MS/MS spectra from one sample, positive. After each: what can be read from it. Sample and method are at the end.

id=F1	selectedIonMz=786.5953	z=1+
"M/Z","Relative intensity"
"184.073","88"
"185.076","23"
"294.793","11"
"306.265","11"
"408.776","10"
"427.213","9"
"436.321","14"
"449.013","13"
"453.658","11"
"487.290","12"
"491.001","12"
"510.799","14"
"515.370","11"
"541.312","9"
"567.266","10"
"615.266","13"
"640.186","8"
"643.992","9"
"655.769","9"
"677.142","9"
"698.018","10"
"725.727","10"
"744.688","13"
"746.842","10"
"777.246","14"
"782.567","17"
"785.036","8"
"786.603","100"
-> PC 36:2, C44H84NO8P, [M+H]+; phosphatidylcholine by its class-specific fragments. RT 301 s.
Peaks:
m/z 786.603 C44H85NO8P+ precursor
m/z 515.370 C25H56O8P+
m/z 306.265 C16H36NO4+

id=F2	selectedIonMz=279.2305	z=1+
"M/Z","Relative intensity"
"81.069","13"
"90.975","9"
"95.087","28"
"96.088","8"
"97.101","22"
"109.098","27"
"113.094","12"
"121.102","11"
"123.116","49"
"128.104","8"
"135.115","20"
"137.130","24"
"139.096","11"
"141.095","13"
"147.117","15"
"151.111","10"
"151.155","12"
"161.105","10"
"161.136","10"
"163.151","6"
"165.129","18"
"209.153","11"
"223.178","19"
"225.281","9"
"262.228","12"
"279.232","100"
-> Composition C18H31O2+; not identified further. Likely class: Fatty Acyls. RT 304 s.
Peaks:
m/z 279.232 C18H31O2+ precursor
m/z 209.153 C13H21O2+ (loss of C5H10)
m/z 151.111 C10H15O+ (loss of C8H16O)
m/z 147.117 C11H15+ (loss of C7H16O2)
m/z 137.130 C10H17+ (loss of C8H14O2)
m/z 135.115 C10H15+ (loss of C8H16O2)
m/z 123.116 C9H15+ (loss of C9H16O2)
m/z 121.102 C9H13+ (loss of C9H18O2)
m/z 113.094 C7H13O+ (loss of C11H18O)
m/z 97.101 C7H13+ (loss of C11H18O2)
m/z 95.087 C7H11+ (loss of C11H20O2)
m/z 81.069 C6H9+ (loss of C12H22O2)

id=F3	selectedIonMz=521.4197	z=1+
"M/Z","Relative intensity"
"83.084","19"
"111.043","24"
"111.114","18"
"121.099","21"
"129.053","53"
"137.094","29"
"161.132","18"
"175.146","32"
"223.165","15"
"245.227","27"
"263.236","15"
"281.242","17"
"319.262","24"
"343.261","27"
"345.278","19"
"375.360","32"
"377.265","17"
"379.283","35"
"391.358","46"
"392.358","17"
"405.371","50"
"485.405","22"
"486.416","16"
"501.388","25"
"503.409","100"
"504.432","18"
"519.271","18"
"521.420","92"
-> Tentative composition C32H57O5+. RT 325 s.
Peaks:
m/z 521.420 C32H57O5+ precursor
m/z 503.409 C32H55O4+ (loss of H2O)
m/z 405.371 C27H49O2+ (loss of C5H8O3)
m/z 391.358 C26H47O2+ (loss of C6H10O3)
m/z 379.283 C23H39O4+ (loss of C9H18O)
m/z 377.265 C23H37O4+ (loss of C9H20O)
m/z 375.360 C26H47O+ (loss of C6H10O4)
m/z 345.278 C23H37O2+ (loss of C9H20O3)
m/z 319.262 C21H35O2+
m/z 263.236 C18H31O+
m/z 245.227 C18H29+
m/z 175.146 C13H19+
m/z 161.132 C12H17+
m/z 137.094 C9H13O+
m/z 129.053 C6H9O3+
m/z 121.099 C9H13+
m/z 111.043 C6H7O2+
m/z 83.084 C6H11+

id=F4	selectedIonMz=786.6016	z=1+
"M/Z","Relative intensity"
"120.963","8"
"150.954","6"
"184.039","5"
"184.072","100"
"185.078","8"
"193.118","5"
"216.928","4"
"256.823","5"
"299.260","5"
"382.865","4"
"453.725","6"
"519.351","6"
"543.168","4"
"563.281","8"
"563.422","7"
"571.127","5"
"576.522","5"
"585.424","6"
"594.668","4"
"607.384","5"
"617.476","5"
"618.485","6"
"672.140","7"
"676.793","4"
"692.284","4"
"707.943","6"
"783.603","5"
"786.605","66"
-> Level 3: PC 36:2 | C44H84NO8P | [M+H]+. RT 332 s.
Peaks:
m/z 786.605 C44H85NO8P+ precursor
m/z 585.424 C33H62O6P+
m/z 184.072 C5H15NO4P+
m/z 184.039 C11H6NO2+

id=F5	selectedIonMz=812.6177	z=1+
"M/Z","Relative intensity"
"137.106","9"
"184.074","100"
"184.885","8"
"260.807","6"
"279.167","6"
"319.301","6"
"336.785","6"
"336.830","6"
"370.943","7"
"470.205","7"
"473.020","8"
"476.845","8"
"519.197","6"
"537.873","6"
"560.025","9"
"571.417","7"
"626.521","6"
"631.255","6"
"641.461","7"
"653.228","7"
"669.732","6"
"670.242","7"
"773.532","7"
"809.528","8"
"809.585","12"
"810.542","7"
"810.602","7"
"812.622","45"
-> PC 38:3, C46H86NO8P, [M+H]+; phosphatidylcholine by its class-specific fragments. RT 354 s.
Peaks:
m/z 812.622 C46H87NO8P+ precursor
m/z 626.521 C37H73NO4P+ (loss of C9H14O4)
m/z 319.301 C22H39O+

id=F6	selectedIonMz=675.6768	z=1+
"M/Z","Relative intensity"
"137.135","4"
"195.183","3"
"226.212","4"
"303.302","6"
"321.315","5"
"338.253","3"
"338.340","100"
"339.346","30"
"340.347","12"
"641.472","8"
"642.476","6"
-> Composition C44H87N2O2+; not identified further. RT 358 s.
Peaks:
m/z 338.340 C22H44NO+
m/z 321.315 C22H41O+

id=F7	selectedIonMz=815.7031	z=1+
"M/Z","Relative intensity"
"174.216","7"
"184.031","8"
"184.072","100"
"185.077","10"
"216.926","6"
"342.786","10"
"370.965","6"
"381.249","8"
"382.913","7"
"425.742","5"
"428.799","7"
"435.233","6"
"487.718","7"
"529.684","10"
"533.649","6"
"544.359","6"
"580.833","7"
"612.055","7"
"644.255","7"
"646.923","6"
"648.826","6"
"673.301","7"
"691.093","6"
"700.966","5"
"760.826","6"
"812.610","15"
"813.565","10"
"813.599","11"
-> SM 42:1;O2, C47H95N2O6P, [M+H]+; sphingomyelin by its class-specific fragments. RT 362 s.
Peaks:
m/z 184.072 C5H15NO4P+

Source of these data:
Species: Homo sapiens
Acquired on: maXis
Dataset: DrugMetabolism
Tags: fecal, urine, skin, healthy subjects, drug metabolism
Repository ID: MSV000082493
